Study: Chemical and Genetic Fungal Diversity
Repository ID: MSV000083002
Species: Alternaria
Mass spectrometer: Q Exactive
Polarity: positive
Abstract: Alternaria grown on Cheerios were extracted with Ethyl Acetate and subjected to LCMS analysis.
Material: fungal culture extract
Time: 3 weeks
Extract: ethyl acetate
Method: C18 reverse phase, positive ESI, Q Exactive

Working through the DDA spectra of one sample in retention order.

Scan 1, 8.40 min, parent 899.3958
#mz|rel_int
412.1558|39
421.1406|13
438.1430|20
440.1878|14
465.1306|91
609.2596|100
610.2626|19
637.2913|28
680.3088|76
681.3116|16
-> No confident match or formula.

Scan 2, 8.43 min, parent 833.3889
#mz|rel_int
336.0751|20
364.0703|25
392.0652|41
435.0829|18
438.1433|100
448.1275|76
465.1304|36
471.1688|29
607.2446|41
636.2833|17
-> Unknown.

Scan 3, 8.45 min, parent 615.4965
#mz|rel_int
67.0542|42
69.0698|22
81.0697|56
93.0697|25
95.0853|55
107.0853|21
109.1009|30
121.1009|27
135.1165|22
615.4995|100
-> Ion formula C39H67O5+; adduct and structure open. Class: Glycerolipids. Confidence 0.99.
Annotated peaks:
  67.0542 C5H7+
  69.0698 C5H9+
  81.0697 C6H9+
  93.0697 C7H9+
  95.0853 C7H11+
  107.0853 C8H11+
  109.1009 C8H13+
  121.1009 C9H13+
  135.1165 C10H15+
  615.4995 C39H67O5+ (precursor)

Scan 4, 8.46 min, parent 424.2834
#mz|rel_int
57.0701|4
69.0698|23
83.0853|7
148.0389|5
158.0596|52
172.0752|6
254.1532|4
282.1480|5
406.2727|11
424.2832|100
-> Ion formula C27H38NO3+; adduct and structure open. Confidence 0.98.
Annotated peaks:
  57.0701 C4H9+
  69.0698 C5H9+
  83.0853 C6H11+
  148.0389 C8H6NO2+
  158.0596 C10H8NO+
  172.0752 C11H10NO+
  254.1532 C17H20NO+
  282.1480 C18H20NO2+
  406.2727 C27H36NO2+ (H2O lost)
  424.2832 C27H38NO3+ (precursor)

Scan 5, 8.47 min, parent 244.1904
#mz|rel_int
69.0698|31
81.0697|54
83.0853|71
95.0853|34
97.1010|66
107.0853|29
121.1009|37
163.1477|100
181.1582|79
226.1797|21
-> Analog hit: Brassylic acid | O=C(O)CCCCCCCCCCCC(=O)O | [M+H]+ | delta -0.9840 | +HN -O. So [M+H]+ of C13H25NO3. Likely change: O replaced by NH (such as acid to amide). The link is tentative.
Annotated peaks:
  69.0698 C5H9+
  81.0697 C6H9+
  83.0853 C6H11+
  95.0853 C7H11+
  97.1010 C7H13+
  107.0853 C8H11+
  121.1009 C9H13+
  163.1477 C12H19+ (CH7NO3 lost)
  181.1582 C12H21O+ (CH5NO2 lost)
  226.1797 C13H24NO2+ (H2O lost)

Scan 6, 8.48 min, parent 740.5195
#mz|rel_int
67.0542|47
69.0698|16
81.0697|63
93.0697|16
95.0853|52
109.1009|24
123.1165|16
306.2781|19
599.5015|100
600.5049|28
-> Fragments are those of a phosphatidylethanolamine. Mass fits PE 36:4, C41H74NO8P, as [M+H]+.
Annotated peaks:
  67.0542 C5H7+
  69.0698 C5H9+
  81.0697 C6H9+
  93.0697 C7H9+
  95.0853 C7H11+
  109.1009 C8H13+
  123.1165 C9H15+
  306.2781 C20H36NO+
  599.5015 C39H67O4+

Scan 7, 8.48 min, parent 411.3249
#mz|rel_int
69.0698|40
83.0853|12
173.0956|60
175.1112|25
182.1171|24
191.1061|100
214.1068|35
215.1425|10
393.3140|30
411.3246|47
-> Ion formula C28H43O2+; adduct and structure open. Confidence 0.98.
Annotated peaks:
  69.0698 C5H9+
  83.0853 C6H11+
  173.0956 C12H13O+
  175.1112 C12H15O+
  191.1061 C12H15O2+
  215.1425 C15H19O+
  393.3140 C28H41O+ (H2O lost)
  411.3246 C28H43O2+ (precursor)

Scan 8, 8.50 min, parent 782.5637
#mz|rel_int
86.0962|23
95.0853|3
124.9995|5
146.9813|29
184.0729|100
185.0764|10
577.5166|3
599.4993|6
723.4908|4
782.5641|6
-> Ion formula C42H82NNaO8P+; adduct and structure open. Class: Glycerophospholipids. Confidence 0.95.
Annotated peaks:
  86.0962 C5H12N+
  146.9813 C2H5NaO4P+
  599.4993 C37H68NaO4+
  723.4908 C39H73NaO8P+ (C3H9N lost)
  782.5641 C42H82NNaO8P+ (precursor)

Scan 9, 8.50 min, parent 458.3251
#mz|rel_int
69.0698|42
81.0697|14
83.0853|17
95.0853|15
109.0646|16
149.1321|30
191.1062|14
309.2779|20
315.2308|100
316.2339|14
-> Ion formula C28H44NO4+; adduct and structure open. Confidence 0.93.
Annotated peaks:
  69.0698 C5H9+
  81.0697 C6H9+
  83.0853 C6H11+
  95.0853 C7H11+
  109.0646 C7H9O+
  149.1321 C11H17+
  191.1062 C12H15O2+
  309.2779 C20H37O2+
  315.2308 C21H31O2+

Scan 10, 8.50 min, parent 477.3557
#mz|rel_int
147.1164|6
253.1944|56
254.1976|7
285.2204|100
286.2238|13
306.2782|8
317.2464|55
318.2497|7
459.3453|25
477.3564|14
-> Ion formula C29H49O5+; adduct and structure open. Confidence 0.99.
Annotated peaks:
  147.1164 C11H15+
  253.1944 C19H25+
  285.2204 C20H29O+
  317.2464 C21H33O2+
  459.3453 C29H47O4+ (H2O lost)
  477.3564 C29H49O5+ (precursor)

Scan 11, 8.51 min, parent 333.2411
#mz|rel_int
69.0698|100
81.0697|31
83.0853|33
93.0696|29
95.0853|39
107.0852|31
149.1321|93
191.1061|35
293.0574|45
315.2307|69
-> Ion formula C21H33O3+; adduct and structure open. Confidence 1.00.
Annotated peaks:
  69.0698 C5H9+
  81.0697 C6H9+
  83.0853 C6H11+
  93.0696 C7H9+
  95.0853 C7H11+
  107.0852 C8H11+
  149.1321 C11H17+
  191.1061 C12H15O2+
  315.2307 C21H31O2+ (H2O lost)

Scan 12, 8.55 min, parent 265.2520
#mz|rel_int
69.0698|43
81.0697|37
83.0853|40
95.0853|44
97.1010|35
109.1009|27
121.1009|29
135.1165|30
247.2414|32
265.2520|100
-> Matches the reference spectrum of FA 18:1: C18H34O2, ion [M+H-H2O]+. Double-bond position and branching are not determined. Compound class: fatty acid.
Annotated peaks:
  69.0698 C5H9+
  81.0697 C6H9+
  83.0853 C6H11+
  95.0853 C7H11+
  97.1010 C7H13+
  109.1009 C8H13+
  121.1009 C9H13+
  135.1165 C10H15+
  247.2414 C18H31+ (H2O lost)
  265.2520 C18H33O+ (precursor)

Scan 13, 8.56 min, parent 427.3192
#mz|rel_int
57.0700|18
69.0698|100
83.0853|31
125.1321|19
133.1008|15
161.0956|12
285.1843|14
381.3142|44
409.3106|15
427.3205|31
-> Ion formula C28H43O3+; adduct and structure open. Class: Steroids and steroid derivatives. Confidence 0.99.
Annotated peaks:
  57.0700 C4H9+
  69.0698 C5H9+
  83.0853 C6H11+
  125.1321 C9H17+
  133.1008 C10H13+
  161.0956 C11H13O+
  285.1843 C19H25O2+
  381.3142 C27H41O+ (CH2O2 lost)
  409.3106 C28H41O2+ (H2O lost)
  427.3205 C28H43O3+ (precursor)

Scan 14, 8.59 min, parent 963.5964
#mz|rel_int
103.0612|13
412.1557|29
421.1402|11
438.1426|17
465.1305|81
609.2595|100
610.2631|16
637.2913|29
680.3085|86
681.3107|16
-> Unassigned.

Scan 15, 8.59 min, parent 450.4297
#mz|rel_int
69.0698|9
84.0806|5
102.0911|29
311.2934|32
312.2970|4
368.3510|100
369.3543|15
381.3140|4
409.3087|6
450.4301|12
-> Ion formula C29H56NO2+; adduct and structure open. Confidence 0.97.
Annotated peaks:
  69.0698 C5H9+
  84.0806 C5H10N+
  102.0911 C5H12NO+
  311.2934 C20H39O2+
  368.3510 C23H46NO2+ (C6H10 lost)
  450.4301 C29H56NO2+ (precursor)

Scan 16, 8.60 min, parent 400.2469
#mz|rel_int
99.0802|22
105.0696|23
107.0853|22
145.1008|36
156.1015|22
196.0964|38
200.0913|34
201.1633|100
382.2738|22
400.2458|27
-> Ion C24H34NO4+, likely [M+H]+ of C24H33NO4; structure open. Confidence 0.98.
Possible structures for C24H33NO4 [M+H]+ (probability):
  CC=CC=CC1C=CC2CC(C)CCC2C1(C)C(=O)C1C(=O)NC(C(C)O)C1=O 17%
  CC=CC=CC1C=CC2CC(C)CCC2C1(C)C(=O)C1=C(O)C(CO)N(C)C1=O (in silico) 7%
  not listed 76%
Annotated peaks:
  99.0802 C6H11O+
  105.0696 C8H9+
  107.0853 C8H11+
  145.1008 C11H13+
  156.1015 C8H14NO2+
  196.0964 C10H14NO3+
  200.0913 C9H14NO4+
  201.1633 C15H21+
  400.2458 C24H34NO4+ (precursor)

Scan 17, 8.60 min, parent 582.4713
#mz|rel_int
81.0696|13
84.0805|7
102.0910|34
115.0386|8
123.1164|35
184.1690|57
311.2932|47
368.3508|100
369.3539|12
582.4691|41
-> Ion formula C34H64NO6+; adduct and structure open. Confidence 0.93.
Annotated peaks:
  81.0696 C6H9+
  84.0805 C5H10N+
  102.0910 C5H12NO+
  115.0386 C5H7O3+
  123.1164 C9H15+
  184.1690 C11H22NO+
  311.2932 C20H39O2+
  368.3508 C23H46NO2+
  582.4691 C34H64NO6+ (precursor)

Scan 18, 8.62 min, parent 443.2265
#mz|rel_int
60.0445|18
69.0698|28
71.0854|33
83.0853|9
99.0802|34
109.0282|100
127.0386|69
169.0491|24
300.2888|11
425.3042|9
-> Ion formula C22H35O9+; adduct and structure open. Confidence 0.93.
Annotated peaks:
  69.0698 C5H9+
  71.0854 C5H11+
  83.0853 C6H11+
  99.0802 C6H11O+
  109.0282 C6H5O2+
  127.0386 C6H7O3+
  169.0491 C8H9O4+

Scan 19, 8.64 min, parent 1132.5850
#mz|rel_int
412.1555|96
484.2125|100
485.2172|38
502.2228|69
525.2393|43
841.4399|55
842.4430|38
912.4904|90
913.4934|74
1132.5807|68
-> Unassigned.

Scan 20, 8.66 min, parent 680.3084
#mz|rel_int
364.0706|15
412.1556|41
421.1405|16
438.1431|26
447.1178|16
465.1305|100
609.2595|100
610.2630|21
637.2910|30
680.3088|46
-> No confident match or formula.

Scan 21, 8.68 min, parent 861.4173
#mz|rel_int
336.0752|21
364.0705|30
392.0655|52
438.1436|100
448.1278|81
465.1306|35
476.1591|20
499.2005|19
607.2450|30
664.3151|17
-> Not annotated.

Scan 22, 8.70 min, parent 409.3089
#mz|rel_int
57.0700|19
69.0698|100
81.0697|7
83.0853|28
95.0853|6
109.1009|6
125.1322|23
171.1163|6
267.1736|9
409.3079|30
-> Ion formula C28H41O2+; adduct and structure open. Confidence 0.97.
Annotated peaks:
  57.0700 C4H9+
  69.0698 C5H9+
  81.0697 C6H9+
  83.0853 C6H11+
  95.0853 C7H11+
  109.1009 C8H13+
  125.1322 C9H17+
  171.1163 C13H15+
  267.1736 C19H23O+
  409.3079 C28H41O2+ (precursor)

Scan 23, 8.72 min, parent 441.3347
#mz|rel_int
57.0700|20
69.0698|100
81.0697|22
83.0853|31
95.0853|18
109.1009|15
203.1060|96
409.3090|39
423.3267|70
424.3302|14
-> Ion formula C29H45O3+; adduct and structure open. Confidence 1.00.
Annotated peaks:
  57.0700 C4H9+
  69.0698 C5H9+
  81.0697 C6H9+
  83.0853 C6H11+
  95.0853 C7H11+
  109.1009 C8H13+
  203.1060 C13H15O2+
  409.3090 C28H41O2+ (CH4O lost)

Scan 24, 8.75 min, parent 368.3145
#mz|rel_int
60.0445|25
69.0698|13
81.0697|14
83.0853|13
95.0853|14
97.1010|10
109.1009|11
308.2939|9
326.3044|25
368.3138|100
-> Ion C22H42NO3+, likely [M+H]+ of C22H41NO3; structure open. Confidence 0.72.
Annotated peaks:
  60.0445 C2H6NO+
  69.0698 C5H9+
  81.0697 C6H9+
  83.0853 C6H11+
  95.0853 C7H11+
  97.1010 C7H13+
  109.1009 C8H13+
  308.2939 C20H38NO+ (C2H4O2 lost)
  326.3044 C20H40NO2+ (C2H2O lost)
  368.3138 C22H42NO3+ (precursor)

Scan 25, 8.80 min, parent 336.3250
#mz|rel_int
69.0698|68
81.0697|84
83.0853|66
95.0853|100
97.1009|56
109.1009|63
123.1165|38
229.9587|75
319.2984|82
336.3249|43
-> Ion C22H42NO+, likely [M+H]+ of C22H41NO; structure open. Confidence 0.92.
Annotated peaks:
  69.0698 C5H9+
  81.0697 C6H9+
  83.0853 C6H11+
  95.0853 C7H11+
  97.1009 C7H13+
  109.1009 C8H13+
  123.1165 C9H15+
  319.2984 C22H39O+ (NH3 lost)
  336.3249 C22H42NO+ (precursor)

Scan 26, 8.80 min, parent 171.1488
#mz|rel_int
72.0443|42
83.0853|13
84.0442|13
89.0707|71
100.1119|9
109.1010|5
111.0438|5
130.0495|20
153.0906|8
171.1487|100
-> Ion C9H19N2O+, likely [M+H]+ of C9H18N2O; structure open. Confidence 0.94.
Possible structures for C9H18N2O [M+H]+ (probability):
  3-Cyclohexyl-1,1-dimethylurea, CN(C)C(=O)NC1CCCCC1 14%
  not listed 86%
Annotated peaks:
  72.0443 C3H6NO+ (C6H13N lost)
  83.0853 C6H11+ (C3H8N2O lost)
  84.0442 C4H6NO+ (C5H13N lost)
  89.0707 C3H9N2O+ (C6H10 lost)
  100.1119 C6H14N+ (C3H5NO lost)
  109.1010 C8H13+ (CH6N2O lost)
  171.1487 C9H19N2O+ (precursor)

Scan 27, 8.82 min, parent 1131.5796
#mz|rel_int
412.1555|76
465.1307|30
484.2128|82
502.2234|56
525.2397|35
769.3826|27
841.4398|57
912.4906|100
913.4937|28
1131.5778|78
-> No annotation.

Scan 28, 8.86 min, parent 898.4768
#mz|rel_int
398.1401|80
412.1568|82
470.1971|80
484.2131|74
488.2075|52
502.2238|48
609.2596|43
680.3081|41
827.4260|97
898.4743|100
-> Not annotated.

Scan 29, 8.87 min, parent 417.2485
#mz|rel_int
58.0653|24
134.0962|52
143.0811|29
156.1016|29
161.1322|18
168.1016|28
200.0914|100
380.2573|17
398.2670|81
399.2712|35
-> Ion C22H33N4O4+, likely [M+H]+ of C22H32N4O4; structure open. Class: Carboxylic acids and derivatives. Confidence 0.94.
Possible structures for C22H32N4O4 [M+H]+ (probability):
  CC(C)CC1N=C(O)C(C)N(C)C(=O)CN=C(O)C(Cc2ccccc2)N(C)C1=O 11%
  not listed 89%
Annotated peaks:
  58.0653 C3H8N+
  134.0962 C9H12N+
  143.0811 C6H11N2O2+
  156.1016 C8H14NO2+
  161.1322 C12H17+
  168.1016 C9H14NO2+
  200.0914 C9H14NO4+

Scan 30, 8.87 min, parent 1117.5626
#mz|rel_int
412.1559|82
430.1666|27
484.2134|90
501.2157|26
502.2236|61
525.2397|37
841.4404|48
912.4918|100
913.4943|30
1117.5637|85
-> No annotation.

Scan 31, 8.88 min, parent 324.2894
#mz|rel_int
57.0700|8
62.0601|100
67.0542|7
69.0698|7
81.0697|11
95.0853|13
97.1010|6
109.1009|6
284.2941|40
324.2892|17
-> N-acylethanolamine; NAE 18:2; C20H37NO2; [M+H]+.
Annotated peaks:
  57.0700 C4H9+
  62.0601 C2H8NO+
  67.0542 C5H7+
  69.0698 C5H9+
  81.0697 C6H9+
  95.0853 C7H11+
  97.1010 C7H13+
  109.1009 C8H13+
  324.2892 C20H38NO2+ (precursor)

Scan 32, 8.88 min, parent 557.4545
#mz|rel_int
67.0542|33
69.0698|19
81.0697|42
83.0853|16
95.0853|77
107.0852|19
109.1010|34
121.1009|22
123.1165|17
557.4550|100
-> Ion formula C36H61O4+; adduct and structure open. Class: Fatty Acyls. Confidence 1.00.
Annotated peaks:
  67.0542 C5H7+
  69.0698 C5H9+
  81.0697 C6H9+
  83.0853 C6H11+
  95.0853 C7H11+
  107.0852 C8H11+
  109.1010 C8H13+
  121.1009 C9H13+
  123.1165 C9H15+
  557.4550 C36H61O4+ (precursor)

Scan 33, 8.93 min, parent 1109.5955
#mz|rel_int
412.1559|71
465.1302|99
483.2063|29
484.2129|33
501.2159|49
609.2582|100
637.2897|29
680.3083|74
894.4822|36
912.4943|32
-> No confident match or formula.

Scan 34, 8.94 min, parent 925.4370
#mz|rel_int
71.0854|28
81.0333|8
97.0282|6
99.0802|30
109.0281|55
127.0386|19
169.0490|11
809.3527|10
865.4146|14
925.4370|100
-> Ion C44H70NaO19+, likely [M+Na]+ of C44H70O19; structure open. Confidence 0.91.
Annotated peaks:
  71.0854 C5H11+
  81.0333 C5H5O+
  97.0282 C5H5O2+
  99.0802 C6H11O+
  109.0281 C6H5O2+
  127.0386 C6H7O3+
  169.0490 C8H9O4+
  809.3527 C38H58NaO17+
  865.4146 C42H66NaO17+ (C2H4O2 lost)
  925.4370 C44H70NaO19+ (precursor)

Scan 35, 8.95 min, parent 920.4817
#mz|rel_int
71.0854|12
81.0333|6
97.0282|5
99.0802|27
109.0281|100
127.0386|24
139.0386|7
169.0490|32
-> Ion C44H74NO19+, likely [M+NH4]+ of C44H70O19; structure open. Class: Saccharolipids. Confidence 0.93.
Annotated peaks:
  71.0854 C5H11+
  81.0333 C5H5O+
  97.0282 C5H5O2+
  99.0802 C6H11O+
  109.0281 C6H5O2+
  127.0386 C6H7O3+
  139.0386 C7H7O3+
  169.0490 C8H9O4+

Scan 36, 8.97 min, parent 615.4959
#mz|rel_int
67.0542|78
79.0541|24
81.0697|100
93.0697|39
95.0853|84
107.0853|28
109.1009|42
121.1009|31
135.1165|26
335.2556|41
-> Ion formula C39H67O5+; adduct and structure open. Confidence 0.98.
Annotated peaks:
  67.0542 C5H7+
  79.0541 C6H7+
  81.0697 C6H9+
  93.0697 C7H9+
  95.0853 C7H11+
  107.0853 C8H11+
  109.1009 C8H13+
  121.1009 C9H13+
  135.1165 C10H15+

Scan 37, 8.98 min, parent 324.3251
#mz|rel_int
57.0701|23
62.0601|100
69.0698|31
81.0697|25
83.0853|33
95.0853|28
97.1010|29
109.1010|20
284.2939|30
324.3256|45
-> Ion formula C21H42NO+; adduct and structure open. Confidence 0.99.
Annotated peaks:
  57.0701 C4H9+
  62.0601 C2H8NO+
  69.0698 C5H9+
  81.0697 C6H9+
  83.0853 C6H11+
  95.0853 C7H11+
  97.1010 C7H13+
  109.1010 C8H13+
  284.2939 C18H38NO+ (C3H4 lost)
  324.3256 C21H42NO+ (precursor)

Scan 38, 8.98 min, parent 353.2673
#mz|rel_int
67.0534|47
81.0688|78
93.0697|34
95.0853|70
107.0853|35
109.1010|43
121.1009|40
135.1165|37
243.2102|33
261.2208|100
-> Ion formula C21H37O4+; adduct and structure open. Class: Fatty Acyls. Confidence 1.00.
Annotated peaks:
  67.0534 C5H7+
  81.0688 C6H9+
  93.0697 C7H9+
  95.0853 C7H11+
  107.0853 C8H11+
  109.1010 C8H13+
  121.1009 C9H13+
  135.1165 C10H15+
  243.2102 C18H27+
  261.2208 C18H29O+ (C3H8O3 lost)
